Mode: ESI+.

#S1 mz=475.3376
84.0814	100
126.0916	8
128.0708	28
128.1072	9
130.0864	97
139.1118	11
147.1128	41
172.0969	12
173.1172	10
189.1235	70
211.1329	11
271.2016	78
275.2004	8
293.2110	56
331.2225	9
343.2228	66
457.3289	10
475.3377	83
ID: Ion formula probably C24H47N2O7+. Estimated probability 0.59. Observed at 302 s.
Assigned peaks: 475.3377 C24H47N2O7+ (precursor); 457.3289 C24H45N2O6+ loss of H2O; 343.2228 C17H31N2O5+ loss of C7H16O2; 331.2225 C16H31N2O5+ loss of C8H16O2; 271.2016 C14H27N2O3+; 211.1329 C12H19O3+; 189.1235 C8H17N2O3+; 173.1172 C9H17O3+; 172.0969 C8H14NO3+; 147.1128 C6H15N2O2+; 139.1118 C9H15O+; 130.0864 C6H12NO2+; 128.1072 C7H14NO+; 128.0708 C6H10NO2+; 126.0916 C7H12NO+; 84.0814 C5H10N+

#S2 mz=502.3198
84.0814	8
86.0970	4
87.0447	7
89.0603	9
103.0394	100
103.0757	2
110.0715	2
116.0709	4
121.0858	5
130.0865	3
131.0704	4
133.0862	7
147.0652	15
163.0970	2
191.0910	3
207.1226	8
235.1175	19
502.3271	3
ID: Likely formula C22H44O11 ([M+NH4]+, ion C22H48NO11+). Estimated probability 0.95. Observed at 307 s.
Ranked candidates for C22H44O11 [M+NH4]+: CC(C)(C)OC(=O)COCCOCCOCCOCCOCCOCCOCCOCCO, p=0.34; COCCOCCOCCOCCOCCOCCOCCOCCOCC(=O)OC(C)C (in silico), p=0.06; something else, p=0.60
Assigned peaks: 502.3271 C22H48NO11+ (precursor); 235.1175 C10H19O6+; 207.1226 C9H19O5+; 147.0652 C6H11O4+; 133.0862 C6H13O3+; 131.0704 C6H11O3+; 121.0858 C5H13O3+; 103.0394 C4H7O3+; 89.0603 C4H9O2+; 87.0447 C4H7O2+

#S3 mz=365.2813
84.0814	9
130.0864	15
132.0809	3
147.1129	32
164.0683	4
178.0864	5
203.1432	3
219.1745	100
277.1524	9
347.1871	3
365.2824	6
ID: Likely formula C21H36N2O3 ([M+H]+, ion C21H37N2O3+). Likely class: Carboxylic acids and derivatives. Estimated probability 0.96. Observed at 311 s.
Ranked candidates for C21H36N2O3 [M+H]+: CC(C)(C)c1cc(CNCCCCC(N)C(=O)O)cc(C(C)(C)C)c1O (in silico), p=0.20; something else, p=0.80
Assigned peaks: 365.2824 C21H37N2O3+ (precursor); 219.1745 C15H23O+ loss of C6H14N2O2; 178.0864 C10H12NO2+ loss of C11H25NO; 147.1129 C6H15N2O2+; 130.0864 C6H12NO2+; 84.0814 C5H10N+

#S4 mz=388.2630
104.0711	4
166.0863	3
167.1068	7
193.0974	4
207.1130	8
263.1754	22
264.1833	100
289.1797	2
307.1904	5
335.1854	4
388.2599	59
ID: Unassigned. Observed at 321 s.

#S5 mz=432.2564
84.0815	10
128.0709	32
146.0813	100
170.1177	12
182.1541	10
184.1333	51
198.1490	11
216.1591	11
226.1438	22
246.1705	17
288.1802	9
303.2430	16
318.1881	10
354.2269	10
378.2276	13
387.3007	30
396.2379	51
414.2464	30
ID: Composition C19H39NNaO8+; not identified further. This ion alone may not settle the call. Estimated probability 0.90. Observed at 323 s.
Assigned peaks: 414.2464 C19H37NNaO7+ loss of H2O; 318.1881 C13H29NNaO6+ loss of C6H10O2; 288.1802 C14H26NO5+ loss of C5H13NaO3; 246.1705 C12H24NO4+ loss of C7H15NaO4; 226.1438 C12H20NO3+; 216.1591 C11H22NO3+; 198.1490 C11H20NO2+; 184.1333 C10H18NO2+; 182.1541 C11H20NO+; 170.1177 C9H16NO2+; 146.0813 C6H12NO3+; 128.0709 C6H10NO2+; 84.0815 C5H10N+

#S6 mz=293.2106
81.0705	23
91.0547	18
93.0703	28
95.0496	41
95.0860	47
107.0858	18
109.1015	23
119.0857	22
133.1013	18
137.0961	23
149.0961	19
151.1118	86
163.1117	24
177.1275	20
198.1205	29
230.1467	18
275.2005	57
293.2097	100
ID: No annotation. Observed at 326 s.

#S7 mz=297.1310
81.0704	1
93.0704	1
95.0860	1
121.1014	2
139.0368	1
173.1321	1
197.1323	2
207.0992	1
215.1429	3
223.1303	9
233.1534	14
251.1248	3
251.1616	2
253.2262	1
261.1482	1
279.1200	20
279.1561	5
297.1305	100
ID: Composition C13H22NaO6+; not identified further. Estimated probability 0.90. Observed at 327 s.
Assigned peaks: 297.1305 C13H22NaO6+ (precursor); 279.1200 C13H20NaO5+ loss of H2O; 251.1248 C12H20NaO4+ loss of CH2O2; 223.1303 C11H20NaO3+ loss of C2H2O3; 207.0992 C10H16NaO3+ loss of C3H6O3; 139.0368 C5H8NaO3+ loss of C8H14O3; 121.1014 C9H13+ loss of C4H9NaO6; 95.0860 C7H11+; 93.0704 C7H9+; 81.0704 C6H9+

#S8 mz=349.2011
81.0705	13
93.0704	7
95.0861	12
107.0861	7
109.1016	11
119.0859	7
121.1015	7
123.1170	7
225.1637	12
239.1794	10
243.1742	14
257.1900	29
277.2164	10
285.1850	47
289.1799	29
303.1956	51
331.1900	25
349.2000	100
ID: Composition C20H29O5+; not identified further. Estimated probability 1.00. Observed at 336 s.
Assigned peaks: 349.2000 C20H29O5+ (precursor); 331.1900 C20H27O4+ loss of H2O; 303.1956 C19H27O3+ loss of CH2O2; 289.1799 C18H25O3+ loss of C2H4O2; 285.1850 C19H25O2+ loss of CH2O2 + H2O; 277.2164 C18H29O2+ loss of C2O3; 257.1900 C18H25O+ loss of C2H4O4; 243.1742 C17H23O+ loss of C3H6O4; 239.1794 C18H23+ loss of C2H6O5; 225.1637 C17H21+ loss of C3H8O5; 123.1170 C9H15+; 121.1015 C9H13+; 119.0859 C9H11+; 109.1016 C8H13+; 107.0861 C8H11+; 95.0861 C7H11+; 93.0704 C7H9+; 81.0705 C6H9+

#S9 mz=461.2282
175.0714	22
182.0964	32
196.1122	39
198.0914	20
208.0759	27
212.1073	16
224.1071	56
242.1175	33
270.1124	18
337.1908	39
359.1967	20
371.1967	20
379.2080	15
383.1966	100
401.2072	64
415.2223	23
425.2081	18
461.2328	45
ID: Likely formula C24H32N2O7 ([M+H]+, ion C24H33N2O7+). Estimated probability 0.78. Observed at 337 s.
Assigned peaks: 461.2328 C24H33N2O7+ (precursor); 425.2081 C24H29N2O5+ loss of 2 H2O; 415.2223 C23H31N2O5+ loss of CH2O2; 401.2072 C22H29N2O5+ loss of C2H4O2; 383.1966 C22H27N2O4+ loss of C2H6O3; 371.1967 C21H27N2O4+ loss of C3H6O3; 359.1967 C20H27N2O4+ loss of C4H6O3; 337.1908 C21H25N2O2+ loss of C3H8O5; 270.1124 C16H16NO3+ loss of C8H17NO4; 242.1175 C15H16NO2+; 224.1071 C15H14NO+; 212.1073 C14H14NO+; 208.0759 C14H10NO+; 198.0914 C13H12NO+; 196.1122 C14H14N+; 182.0964 C13H12N+; 175.0714 C6H11N2O4+

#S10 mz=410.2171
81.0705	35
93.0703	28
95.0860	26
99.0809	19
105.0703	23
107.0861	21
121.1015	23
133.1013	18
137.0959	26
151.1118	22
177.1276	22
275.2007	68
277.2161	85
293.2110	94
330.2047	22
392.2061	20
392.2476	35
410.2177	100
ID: Ion C21H32NO7+; neutral C21H31NO7, RDBE 7; structure open. Observed at 347 s.
Assigned peaks: 410.2177 C21H32NO7+ (precursor); 392.2061 C21H30NO6+ loss of H2O; 293.2110 C18H29O3+ loss of C3H3NO4; 277.2161 C18H29O2+ loss of C3H3NO5; 275.2007 C18H27O2+ loss of C3H5NO5; 177.1276 C12H17O+; 151.1118 C10H15O+; 137.0959 C9H13O+; 133.1013 C10H13+; 121.1015 C9H13+; 107.0861 C8H11+; 105.0703 C8H9+; 99.0809 C6H11O+; 95.0860 C7H11+; 93.0703 C7H9+; 81.0705 C6H9+

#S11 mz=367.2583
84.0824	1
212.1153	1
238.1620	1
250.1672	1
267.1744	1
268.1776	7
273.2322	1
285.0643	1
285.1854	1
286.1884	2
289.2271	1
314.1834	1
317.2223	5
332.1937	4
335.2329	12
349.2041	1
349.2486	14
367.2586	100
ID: Likely formula C20H34N2O4 ([M+H]+, ion C20H35N2O4+). Estimated probability 0.72. Observed at 349 s.
Ranked candidates for C20H34N2O4 [M+H]+: CCCCCCC1CCC2(NC(=O)NC2=O)C1CCCCCCC(=O)O, p=0.23; COC(=O)C=CCCCCC1CNC(=O)N1CCC(O)C1CCCCC1, p=0.03; something else, p=0.74
Assigned peaks: 367.2586 C20H35N2O4+ (precursor); 349.2486 C20H33N2O3+ loss of H2O; 335.2329 C19H31N2O3+ loss of CH4O; 317.2223 C19H29N2O2+ loss of CH6O2; 289.2271 C18H29N2O+ loss of C2H6O3; 285.1854 C19H25O2+ loss of CH10N2O2; 273.2322 C18H29N2+ loss of C2H6O4; 268.1776 C14H24N2O3+•; 267.1744 C19H23O+ loss of CH12N2O3

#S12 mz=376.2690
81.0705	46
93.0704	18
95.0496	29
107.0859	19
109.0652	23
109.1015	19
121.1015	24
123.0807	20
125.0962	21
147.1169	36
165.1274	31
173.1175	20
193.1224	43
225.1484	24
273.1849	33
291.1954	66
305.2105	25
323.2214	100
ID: Likely formula C19H34O6 ([M+NH4]+, ion C19H38NO6+). Estimated probability 0.98. Observed at 350 s.
Assigned peaks: 323.2214 C19H31O4+ loss of 2 H2O + NH3; 305.2105 C19H29O3+ loss of H9NO3; 291.1954 C18H27O3+ loss of CH11NO3; 273.1849 C18H25O2+ loss of CH13NO4; 193.1224 C12H17O2+ loss of C7H21NO4; 173.1175 C9H17O3+; 165.1274 C11H17O+; 147.1169 C11H15+; 125.0962 C8H13O+; 123.0807 C8H11O+; 121.1015 C9H13+; 109.1015 C8H13+; 109.0652 C7H9O+; 107.0859 C8H11+; 95.0496 C6H7O+; 93.0704 C7H9+; 81.0705 C6H9+

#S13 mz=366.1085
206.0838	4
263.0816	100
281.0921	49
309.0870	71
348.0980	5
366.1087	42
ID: Likely formula C19H15N3O5 ([M+H]+, ion C19H16N3O5+). Estimated probability 0.98. Observed at 357 s.
Ranked candidates for C19H15N3O5 [M+H]+: O=C(O)CNC(=O)c1cc2c([nH]c3ccccc32)c(-c2ccc(CO)o2)n1 (in silico), p=0.18; something else, p=0.82
Assigned peaks: 366.1087 C19H16N3O5+ (precursor); 348.0980 C19H14N3O4+ loss of H2O; 309.0870 C17H13N2O4+ loss of C2H3NO; 281.0921 C16H13N2O3+ loss of C3H3NO2; 263.0816 C16H11N2O2+ loss of C3H5NO3

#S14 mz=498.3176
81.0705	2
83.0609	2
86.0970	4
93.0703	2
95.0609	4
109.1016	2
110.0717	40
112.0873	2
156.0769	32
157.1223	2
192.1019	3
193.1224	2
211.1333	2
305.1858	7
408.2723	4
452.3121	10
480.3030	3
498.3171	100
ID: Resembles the [M+H]+ spectrum of C14:0 N-Acyl Histidine (CCCCCCCCCCCCCC(=O)NC(Cc1c[nH]cn1)C(=O)O, m/z 366.2751); the precursor differs by +C5H8O4. So [M+H]+ of C25H43N3O7. The scaffold is a hypothesis. Observed at 359 s.
Assigned peaks: 498.3171 C25H44N3O7+ (precursor); 452.3121 C24H42N3O5+ loss of CH2O2; 156.0769 C6H10N3O2+; 110.0717 C5H8N3+; 95.0609 C5H7N2+; 83.0609 C4H7N2+

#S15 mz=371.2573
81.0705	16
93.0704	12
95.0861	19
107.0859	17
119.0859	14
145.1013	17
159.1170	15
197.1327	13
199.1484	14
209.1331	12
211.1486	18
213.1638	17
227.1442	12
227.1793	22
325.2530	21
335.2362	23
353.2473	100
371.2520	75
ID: No annotation. Observed at 364 s.

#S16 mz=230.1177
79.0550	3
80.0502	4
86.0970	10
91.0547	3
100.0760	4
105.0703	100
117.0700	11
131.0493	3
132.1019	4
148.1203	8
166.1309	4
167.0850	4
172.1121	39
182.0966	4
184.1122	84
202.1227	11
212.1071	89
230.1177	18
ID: Likely formula C14H15NO2 ([M+H]+, ion C14H16NO2+). Estimated probability 0.98. Observed at 369 s.
Ranked candidates for C14H15NO2 [M+H]+: Ganodine, O=Cc1ccc(CO)n1CCc1ccccc1, p=0.30; O=C(CO)c1cccn1CCc1ccccc1 (in silico), p=0.06; something else, p=0.64
Assigned peaks: 230.1177 C14H16NO2+ (precursor); 212.1071 C14H14NO+ loss of H2O; 202.1227 C13H16NO+ loss of CO; 184.1122 C13H14N+ loss of CH2O2; 172.1121 C12H14N+ loss of C2H2O2; 117.0700 C9H9+ loss of C5H7NO2; 105.0703 C8H9+ loss of C6H7NO2

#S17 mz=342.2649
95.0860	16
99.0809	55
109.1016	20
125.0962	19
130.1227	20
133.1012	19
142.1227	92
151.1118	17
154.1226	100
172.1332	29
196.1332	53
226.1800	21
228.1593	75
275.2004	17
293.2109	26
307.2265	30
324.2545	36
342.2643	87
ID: Ion formula probably C19H36NO4+. Estimated probability 0.69. Observed at 370 s.
Assigned peaks: 342.2643 C19H36NO4+ (precursor); 324.2545 C19H34NO3+ loss of H2O; 307.2265 C19H31O3+ loss of H2O + NH3; 293.2109 C18H29O3+ loss of CH7NO; 275.2004 C18H27O2+ loss of CH9NO2; 228.1593 C12H22NO3+ loss of C7H14O; 226.1800 C13H24NO2+ loss of C6H12O2; 196.1332 C11H18NO2+ loss of C8H18O2; 172.1332 C9H18NO2+ loss of C10H18O2; 154.1226 C9H16NO+ loss of C10H20O3; 151.1118 C10H15O+ loss of C9H21NO3; 142.1227 C8H16NO+; 133.1012 C10H13+; 130.1227 C7H16NO+; 125.0962 C8H13O+; 109.1016 C8H13+; 99.0809 C6H11O+; 95.0860 C7H11+

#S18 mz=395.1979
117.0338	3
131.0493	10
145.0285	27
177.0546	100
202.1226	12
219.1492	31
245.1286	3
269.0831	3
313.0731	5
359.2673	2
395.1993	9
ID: Likely formula C23H26N2O4 ([M+H]+, ion C23H27N2O4+). Likely class: Cinnamic acids and derivatives. Estimated probability 0.99. Observed at 375 s.
Ranked candidates for C23H26N2O4 [M+H]+: COc1cc(C=CC(=O)N(CCCCN)C(=O)C=Cc2ccccc2)ccc1O (in silico), p=0.09; COc1cc(C=CC(O)=NCCCCNC(=O)C=Cc2ccccc2)ccc1O (in silico), p=0.05; something else, p=0.86
Assigned peaks: 395.1993 C23H27N2O4+ (precursor); 219.1492 C13H19N2O+ loss of C10H8O3; 202.1226 C13H16NO+ loss of C10H11NO3; 177.0546 C10H9O3+; 145.0285 C9H5O2+; 131.0493 C9H7O+

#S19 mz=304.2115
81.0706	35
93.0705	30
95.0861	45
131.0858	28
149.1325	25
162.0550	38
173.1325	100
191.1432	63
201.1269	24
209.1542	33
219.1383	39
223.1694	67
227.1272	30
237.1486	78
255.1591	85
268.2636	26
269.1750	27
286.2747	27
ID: Composition C15H30NO5+; not identified further. Estimated probability 1.00. Observed at 377 s.
Assigned peaks: 269.1750 C15H25O4+ loss of H2O + NH3; 255.1591 C14H23O4+ loss of CH7NO; 237.1486 C14H21O3+ loss of CH9NO2; 227.1272 C12H19O4+ loss of C3H11NO; 223.1694 C14H23O2+ loss of CH7NO3; 219.1383 C14H19O2+ loss of CH11NO3; 209.1542 C13H21O2+ loss of C2H9NO3; 201.1269 C14H17O+ loss of CH13NO4; 191.1432 C13H19O+ loss of C2H11NO4; 173.1325 C13H17+ loss of C2H13NO5; 149.1325 C11H17+ loss of C4H13NO5; 131.0858 C10H11+ loss of C5H19NO5; 95.0861 C7H11+; 93.0705 C7H9+; 81.0706 C6H9+

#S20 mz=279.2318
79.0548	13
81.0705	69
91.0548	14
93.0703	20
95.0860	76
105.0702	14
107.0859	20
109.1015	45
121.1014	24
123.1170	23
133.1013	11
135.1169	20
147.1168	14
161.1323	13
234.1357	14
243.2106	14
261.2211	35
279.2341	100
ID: FA 18:3, C18H30O2, [M+H]+ (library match). Double-bond position and branching are not determined. Observed at 381 s.
Assigned peaks: 279.2341 C18H31O2+ (precursor); 261.2211 C18H29O+ loss of H2O; 243.2106 C18H27+ loss of 2 H2O; 161.1323 C12H17+ loss of C6H14O2; 147.1168 C11H15+ loss of C7H16O2; 135.1169 C10H15+ loss of C8H16O2; 133.1013 C10H13+ loss of C8H18O2; 123.1170 C9H15+ loss of C9H16O2; 121.1014 C9H13+ loss of C9H18O2; 109.1015 C8H13+ loss of C10H18O2; 107.0859 C8H11+ loss of C10H20O2; 105.0702 C8H9+ loss of C10H22O2; 95.0860 C7H11+ loss of C11H20O2; 93.0703 C7H9+ loss of C11H22O2; 91.0548 C7H7+ loss of C11H24O2; 81.0705 C6H9+ loss of C12H22O2; 79.0548 C6H7+

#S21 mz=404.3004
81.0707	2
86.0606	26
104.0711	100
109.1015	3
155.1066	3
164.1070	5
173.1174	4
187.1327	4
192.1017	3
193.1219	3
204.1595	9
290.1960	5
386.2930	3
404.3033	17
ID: Ion formula probably C21H42NO6+. This ion alone may not settle the call. Estimated probability 0.66. Observed at 386 s.
Assigned peaks: 404.3033 C21H42NO6+ (precursor); 290.1960 C14H28NO5+ loss of C7H14O; 204.1595 C10H22NO3+; 173.1174 C9H17O3+; 164.1070 C10H14NO+; 104.0711 C4H10NO2+; 86.0606 C4H8NO+

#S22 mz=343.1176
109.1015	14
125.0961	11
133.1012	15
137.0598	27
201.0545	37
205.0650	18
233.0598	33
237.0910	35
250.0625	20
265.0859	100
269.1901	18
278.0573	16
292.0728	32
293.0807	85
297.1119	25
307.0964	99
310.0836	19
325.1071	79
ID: Composition C19H19O6+; not identified further. Estimated probability 1.00. Observed at 388 s.
Assigned peaks: 325.1071 C19H17O5+ loss of H2O; 310.0836 C18H14O5+•; 307.0964 C19H15O4+ loss of 2 H2O; 297.1119 C18H17O4+ loss of CH2O2; 293.0807 C18H13O4+ loss of CH6O2; 292.0728 C18H12O4+•; 278.0573 C17H10O4+•; 265.0859 C17H13O3+ loss of C2H6O3; 250.0625 C16H10O3+•; 237.0910 C16H13O2+ loss of C3H6O4; 233.0598 C16H9O2+ loss of C3H10O4; 205.0650 C15H9O+ loss of C4H10O5; 201.0545 C12H9O3+ loss of C7H10O3; 137.0598 C8H9O2+; 133.1012 C10H13+; 125.0961 C8H13O+; 109.1015 C8H13+

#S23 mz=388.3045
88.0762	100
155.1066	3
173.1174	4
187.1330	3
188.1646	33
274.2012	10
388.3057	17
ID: Composition C21H42NO5+; not identified further. Estimated probability 0.99. Observed at 396 s.
Assigned peaks: 388.3057 C21H42NO5+ (precursor); 274.2012 C14H28NO4+ loss of C7H14O; 188.1646 C10H22NO2+; 88.0762 C4H10NO+

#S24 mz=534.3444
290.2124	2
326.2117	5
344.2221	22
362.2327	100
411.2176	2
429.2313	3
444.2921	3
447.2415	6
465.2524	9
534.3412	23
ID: Unknown. Observed at 400 s.

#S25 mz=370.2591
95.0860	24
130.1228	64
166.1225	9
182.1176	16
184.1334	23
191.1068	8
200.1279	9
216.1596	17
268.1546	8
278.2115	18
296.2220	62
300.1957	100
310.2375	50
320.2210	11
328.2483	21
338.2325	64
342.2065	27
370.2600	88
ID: Composition C20H36NO5+; not identified further. Estimated probability 0.98. Observed at 403 s.
Assigned peaks: 370.2600 C20H36NO5+ (precursor); 338.2325 C19H32NO4+ loss of CH4O; 328.2483 C18H34NO4+ loss of C2H2O; 310.2375 C18H32NO3+ loss of C2H4O2; 300.1957 C19H26NO2+ loss of CH10O3; 296.2220 C17H30NO3+ loss of C3H6O2; 278.2115 C17H28NO2+ loss of C3H8O3; 268.1546 C14H22NO4+ loss of C6H14O; 216.1596 C11H22NO3+ loss of C9H14O2; 200.1279 C10H18NO3+ loss of C10H18O2; 191.1068 C12H15O2+ loss of C8H21NO3; 184.1334 C10H18NO2+ loss of C10H18O3; 182.1176 C10H16NO2+ loss of C10H20O3; 166.1225 C10H16NO+; 130.1228 C7H16NO+; 95.0860 C7H11+

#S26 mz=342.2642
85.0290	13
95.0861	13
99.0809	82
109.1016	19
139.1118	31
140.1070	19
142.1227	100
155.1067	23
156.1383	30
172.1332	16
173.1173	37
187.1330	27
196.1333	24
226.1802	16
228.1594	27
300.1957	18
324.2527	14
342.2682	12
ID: Ion formula probably C19H36NO4+. Estimated probability 0.89. Observed at 404 s.
Assigned peaks: 342.2682 C19H36NO4+ (precursor); 324.2527 C19H34NO3+ loss of H2O; 228.1594 C12H22NO3+ loss of C7H14O; 226.1802 C13H24NO2+ loss of C6H12O2; 196.1333 C11H18NO2+ loss of C8H18O2; 187.1330 C10H19O3+ loss of C9H17NO; 173.1173 C9H17O3+ loss of C10H19NO; 172.1332 C9H18NO2+ loss of C10H18O2; 156.1383 C9H18NO+ loss of C10H18O3; 155.1067 C9H15O2+ loss of C10H21NO2; 142.1227 C8H16NO+; 140.1070 C8H14NO+; 139.1118 C9H15O+; 109.1016 C8H13+; 99.0809 C6H11O+; 95.0861 C7H11+; 85.0290 C4H5O2+

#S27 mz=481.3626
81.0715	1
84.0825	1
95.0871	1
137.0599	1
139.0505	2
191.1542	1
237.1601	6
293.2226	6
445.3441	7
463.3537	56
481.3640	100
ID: Ion formula probably C27H49N2O5+. Estimated probability 0.59. Observed at 406 s.
Assigned peaks: 481.3640 C27H49N2O5+ (precursor); 463.3537 C27H47N2O4+ loss of H2O; 445.3441 C27H45N2O3+ loss of 2 H2O; 293.2226 C17H29N2O2+ loss of C10H20O3; 237.1601 C13H21N2O2+

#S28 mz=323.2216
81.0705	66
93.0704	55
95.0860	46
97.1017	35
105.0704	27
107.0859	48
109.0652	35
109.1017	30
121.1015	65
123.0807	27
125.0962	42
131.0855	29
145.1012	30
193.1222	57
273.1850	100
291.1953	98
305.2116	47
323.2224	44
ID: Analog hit: FA 18:3;O2 | [M+H-H2O]+ | delta +30.0106 | +CH2O. That gives C19H31O4+. The link is tentative. Observed at 421 s.
Assigned peaks: 323.2224 C19H31O4+ (precursor); 305.2116 C19H29O3+ loss of H2O; 193.1222 C12H17O2+ loss of C7H14O2; 145.1012 C11H13+ loss of C8H18O4; 131.0855 C10H11+ loss of C9H20O4; 125.0962 C8H13O+ loss of C11H18O3; 123.0807 C8H11O+; 121.1015 C9H13+; 109.1017 C8H13+; 109.0652 C7H9O+; 107.0859 C8H11+; 105.0704 C8H9+; 97.1017 C7H13+; 95.0860 C7H11+; 93.0704 C7H9+; 81.0705 C6H9+

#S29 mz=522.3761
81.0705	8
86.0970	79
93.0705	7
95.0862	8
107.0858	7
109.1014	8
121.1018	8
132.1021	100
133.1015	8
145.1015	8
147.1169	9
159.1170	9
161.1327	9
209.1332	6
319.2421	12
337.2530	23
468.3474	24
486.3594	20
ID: Likely formula C30H51NO6 ([M+H]+, ion C30H52NO6+). Estimated probability 0.94. Observed at 425 s.
Ranked candidates for C30H51NO6 [M+H]+: CC(C)CC(NC(=O)CCC(C)C1CCC2C3C(O)C(O)C4CC(O)CCC4(C)C3CCC12C)C(=O)O (in silico), p=0.20; Ile/Leu-gMCA, CCC(C)C(NC(=O)CCC(C)C1CCC2C3C(O)C(O)C4CC(O)CCC4(C)C3CCC12C)C(=O)O (in silico), p=0.03; something else, p=0.77
Assigned peaks: 486.3594 C30H48NO4+ loss of 2 H2O; 468.3474 C30H46NO3+ loss of 3 H2O; 209.1332 C16H17+; 161.1327 C12H17+; 159.1170 C12H15+; 147.1169 C11H15+; 145.1015 C11H13+; 133.1015 C10H13+; 132.1021 C6H14NO2+; 121.1018 C9H13+; 109.1014 C8H13+; 107.0858 C8H11+; 95.0862 C7H11+; 93.0705 C7H9+; 86.0970 C5H12N+; 81.0705 C6H9+

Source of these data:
Organism or sample type: Mus musculus
Instrument: Q Exactive
Study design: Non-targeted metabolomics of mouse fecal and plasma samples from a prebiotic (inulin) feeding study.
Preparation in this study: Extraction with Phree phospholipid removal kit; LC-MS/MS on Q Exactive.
Material: feces
Extract: Phree phospholipid removal kit
Treatment: inulin prebiotic
Study: Plasma and Fecal Samples
Keywords: metabolomics, plasma
